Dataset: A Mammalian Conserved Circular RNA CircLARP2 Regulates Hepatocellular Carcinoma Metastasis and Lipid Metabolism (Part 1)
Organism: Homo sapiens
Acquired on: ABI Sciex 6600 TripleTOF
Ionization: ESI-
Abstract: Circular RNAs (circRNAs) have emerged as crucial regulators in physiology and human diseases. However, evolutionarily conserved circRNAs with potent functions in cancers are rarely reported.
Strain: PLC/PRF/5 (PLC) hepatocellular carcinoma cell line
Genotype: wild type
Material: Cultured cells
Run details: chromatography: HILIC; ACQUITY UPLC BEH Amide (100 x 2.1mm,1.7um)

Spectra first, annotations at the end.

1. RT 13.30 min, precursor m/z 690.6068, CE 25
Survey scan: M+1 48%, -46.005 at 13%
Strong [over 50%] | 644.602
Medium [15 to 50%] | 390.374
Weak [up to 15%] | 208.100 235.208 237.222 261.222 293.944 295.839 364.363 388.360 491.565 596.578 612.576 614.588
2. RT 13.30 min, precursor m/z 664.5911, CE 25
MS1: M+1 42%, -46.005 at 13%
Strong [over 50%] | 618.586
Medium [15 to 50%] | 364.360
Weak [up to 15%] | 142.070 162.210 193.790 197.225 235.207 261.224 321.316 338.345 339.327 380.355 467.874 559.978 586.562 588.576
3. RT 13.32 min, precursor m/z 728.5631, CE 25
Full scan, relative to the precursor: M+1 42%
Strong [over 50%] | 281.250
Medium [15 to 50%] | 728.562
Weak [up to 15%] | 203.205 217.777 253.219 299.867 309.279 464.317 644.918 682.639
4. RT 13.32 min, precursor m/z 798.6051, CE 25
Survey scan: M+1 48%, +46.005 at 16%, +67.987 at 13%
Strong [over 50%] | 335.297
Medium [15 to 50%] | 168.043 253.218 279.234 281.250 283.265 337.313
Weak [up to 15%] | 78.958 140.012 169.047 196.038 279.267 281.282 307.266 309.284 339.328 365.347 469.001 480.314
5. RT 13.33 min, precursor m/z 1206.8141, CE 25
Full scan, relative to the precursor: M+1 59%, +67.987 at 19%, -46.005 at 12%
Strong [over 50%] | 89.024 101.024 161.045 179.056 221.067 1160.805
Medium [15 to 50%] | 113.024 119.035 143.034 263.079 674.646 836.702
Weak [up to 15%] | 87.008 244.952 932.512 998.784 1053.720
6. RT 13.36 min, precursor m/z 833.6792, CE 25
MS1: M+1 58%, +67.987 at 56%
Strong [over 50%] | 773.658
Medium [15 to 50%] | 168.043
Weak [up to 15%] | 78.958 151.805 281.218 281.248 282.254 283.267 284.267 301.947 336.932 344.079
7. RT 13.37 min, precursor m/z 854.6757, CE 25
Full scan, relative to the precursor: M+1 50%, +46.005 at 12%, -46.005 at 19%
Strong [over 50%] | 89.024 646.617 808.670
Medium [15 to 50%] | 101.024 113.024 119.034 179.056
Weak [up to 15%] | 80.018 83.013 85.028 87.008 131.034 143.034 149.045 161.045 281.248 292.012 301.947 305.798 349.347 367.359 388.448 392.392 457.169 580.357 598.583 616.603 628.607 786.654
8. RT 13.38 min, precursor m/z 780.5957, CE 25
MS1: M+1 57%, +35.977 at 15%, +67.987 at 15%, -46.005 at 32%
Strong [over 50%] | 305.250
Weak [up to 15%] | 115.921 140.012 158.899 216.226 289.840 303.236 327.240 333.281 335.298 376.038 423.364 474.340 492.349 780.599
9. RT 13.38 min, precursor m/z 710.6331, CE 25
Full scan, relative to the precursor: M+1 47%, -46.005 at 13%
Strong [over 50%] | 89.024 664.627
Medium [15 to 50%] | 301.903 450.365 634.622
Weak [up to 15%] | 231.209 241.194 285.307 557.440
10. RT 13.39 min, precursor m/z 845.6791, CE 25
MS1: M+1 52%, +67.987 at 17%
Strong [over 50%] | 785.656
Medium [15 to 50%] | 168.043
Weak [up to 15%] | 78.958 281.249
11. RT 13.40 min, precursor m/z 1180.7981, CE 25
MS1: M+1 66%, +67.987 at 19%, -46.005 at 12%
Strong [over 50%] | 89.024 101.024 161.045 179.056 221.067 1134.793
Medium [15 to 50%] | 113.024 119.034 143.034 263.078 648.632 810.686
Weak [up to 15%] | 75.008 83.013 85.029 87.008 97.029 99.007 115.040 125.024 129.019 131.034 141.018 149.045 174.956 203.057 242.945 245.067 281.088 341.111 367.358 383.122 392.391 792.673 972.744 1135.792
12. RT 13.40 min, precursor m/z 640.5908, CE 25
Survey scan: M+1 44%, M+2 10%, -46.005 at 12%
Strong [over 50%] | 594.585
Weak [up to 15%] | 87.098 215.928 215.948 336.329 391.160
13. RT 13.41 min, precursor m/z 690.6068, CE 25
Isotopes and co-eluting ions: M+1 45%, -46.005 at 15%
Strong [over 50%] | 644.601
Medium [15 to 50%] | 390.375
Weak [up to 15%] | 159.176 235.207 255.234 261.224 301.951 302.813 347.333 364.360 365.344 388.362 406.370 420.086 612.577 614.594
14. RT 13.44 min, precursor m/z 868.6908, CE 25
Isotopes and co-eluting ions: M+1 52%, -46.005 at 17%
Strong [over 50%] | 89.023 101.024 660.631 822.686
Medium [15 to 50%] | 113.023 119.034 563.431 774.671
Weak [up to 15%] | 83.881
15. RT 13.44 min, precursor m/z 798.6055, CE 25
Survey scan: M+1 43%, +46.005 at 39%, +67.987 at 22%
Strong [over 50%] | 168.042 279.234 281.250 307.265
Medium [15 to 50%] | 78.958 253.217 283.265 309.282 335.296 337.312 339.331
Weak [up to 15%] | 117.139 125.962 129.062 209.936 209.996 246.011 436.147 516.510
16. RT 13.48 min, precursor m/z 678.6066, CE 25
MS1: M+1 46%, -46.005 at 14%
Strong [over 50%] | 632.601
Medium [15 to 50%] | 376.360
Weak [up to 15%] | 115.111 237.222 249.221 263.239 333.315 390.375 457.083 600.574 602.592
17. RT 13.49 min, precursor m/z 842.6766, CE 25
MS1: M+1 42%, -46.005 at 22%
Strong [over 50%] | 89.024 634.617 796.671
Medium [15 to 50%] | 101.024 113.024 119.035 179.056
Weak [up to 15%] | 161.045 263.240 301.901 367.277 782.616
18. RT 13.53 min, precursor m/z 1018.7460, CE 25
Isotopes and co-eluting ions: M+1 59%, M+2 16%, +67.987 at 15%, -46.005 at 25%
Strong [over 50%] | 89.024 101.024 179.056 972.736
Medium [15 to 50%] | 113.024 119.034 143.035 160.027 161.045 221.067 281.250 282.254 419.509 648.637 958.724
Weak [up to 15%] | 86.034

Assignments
1 (690.6068): Composition C43H80NO5-; not identified further.
Fragment ions: 644.602: C42H78NO3-; 390.374: C26H48NO-; 388.360: C26H46NO-; 235.208: C16H27O-
2 (664.5911): Composition C41H78NO5-; not identified further. Class: Fatty Acyls.
Fragment ions: 618.586: C40H76NO3-; 380.355: C24H46NO2-; 364.360: C24H46NO-; 339.327: C22H43O2-; 235.207: C16H27O-
3 (728.5631): C41H79NO7P-; most likely C41H80NO7P as [M-H]-. No structure assigned. (p = 0.98).
Fragment ions: 728.562: C41H79NO7P- (precursor); 464.317: C23H47NO6P-; 281.250: C18H33O2-
4 (798.6051): Level 3: PE 40:2 | C45H86NO8P | [M-H]-.
Fragment ions: 339.328: C22H43O2-; 337.313: C22H41O2-; 335.297: C22H39O2-; 283.265: C18H35O2-; 281.250: C18H33O2-; 279.234: C18H31O2-; 253.218: C16H29O2-; 168.043: C4H11NO4P-; 140.012: C2H7NO4P-
5 (1206.8141): Composition C63H116NO20-; not identified further. (p = 0.97).
Fragment ions: 1160.805: C62H114NO18-; 998.784: C61H106O10-•; 836.702: C50H94NO8-; 263.079: C10H15O8-; 221.067: C8H13O7-; 179.056: C6H11O6-; 161.045: C6H9O5-; 119.035: C4H7O4-; 113.024: C5H5O3-
6 (833.6792): Lipid: SM 40:0;O2 (C45H93N2O6P, [M+HCOO]-). Only the total of carbons and double bonds is known.
Fragment ions: 773.658: C44H90N2O6P-; 281.248: C18H33O2-; 168.043: C4H11NO4P-
7 (854.6757): Composition C49H92NO10-; not identified further.
Fragment ions: 808.670: C48H90NO8-; 646.617: C42H80NO3-; 628.607: C42H78NO2-; 367.359: C24H47O2-; 179.056: C6H11O6-; 161.045: C6H9O5-
8 (780.5957): Composition C45H83NO7P-; not identified further. Class: Glycerophospholipids.
Fragment ions: 780.599: C45H83NO7P- (precursor); 333.281: C22H37O2-; 305.250: C20H33O2-
9 (710.6331): Composition C43H84NO6-; not identified further.
Fragment ions: 664.627: C42H82NO4-; 89.024: C3H5O3-
10 (845.6791): C47H94N2O8P-; most likely C46H93N2O6P as [M+HCOO]-. No structure assigned.
Fragment ions: 785.656: C45H90N2O6P-; 168.043: C4H11NO4P-
11 (1180.7981): Composition C61H114NO20-; not identified further. (p = 0.98).
Fragment ions: 1134.793: C60H112NO18-; 810.686: C48H92NO8-; 263.078: C10H15O8-; 245.067: C10H13O7-; 221.067: C8H13O7-; 179.056: C6H11O6-; 161.045: C6H9O5-; 149.045: C5H9O5-; 143.034: C6H7O4-
12 (640.5908): Composition C39H78NO5-; not identified further. Class: Sphingolipids. (p = 0.97).
Fragment ions: 594.585: C38H76NO3-; 336.329: C22H42NO-
13 (690.6068): Composition C43H80NO5-; not identified further.
Fragment ions: 644.601: C42H78NO3-; 406.370: C26H48NO2-; 390.375: C26H48NO-; 365.344: C24H45O2-; 364.360: C24H46NO-; 261.224: C18H29O-; 235.207: C16H27O-
14 (868.6908): Composition C50H94NO10-; not identified further. (p = 0.99).
Fragment ions: 822.686: C49H92NO8-; 660.631: C43H82NO3-; 101.024: C4H5O3-
15 (798.6055): C45H85NO8P-; most likely C45H86NO8P as [M-H]-. No structure assigned.
Fragment ions: 337.312: C22H41O2-; 335.296: C22H39O2-; 309.282: C20H37O2-; 307.265: C20H35O2-; 283.265: C18H35O2-; 281.250: C18H33O2-; 279.234: C18H31O2-; 253.217: C16H29O2-; 209.996: C8H5NO4P-; 168.042: C8H8O4-•
16 (678.6066): Composition C42H80NO5-; not identified further. (p = 1.00).
Fragment ions: 632.601: C41H78NO3-; 600.574: C40H74NO2-; 390.375: C26H48NO-; 376.360: C25H46NO-; 263.239: C18H31O-
17 (842.6766): Composition C48H92NO10-; not identified further.
Fragment ions: 796.671: C47H90NO8-; 782.616: C45H84NO9-; 634.617: C41H80NO3-; 179.056: C6H11O6-; 161.045: C6H9O5-; 119.035: C4H7O4-; 113.024: C5H5O3-
18 (1018.7460): Composition C55H104NO15-; not identified further. (p = 0.99).
Fragment ions: 972.736: C54H102NO13-; 958.724: C53H100NO13-; 281.250: C18H33O2-; 221.067: C8H13O7-; 179.056: C6H11O6-; 143.035: C6H7O4-; 101.024: C4H5O3-
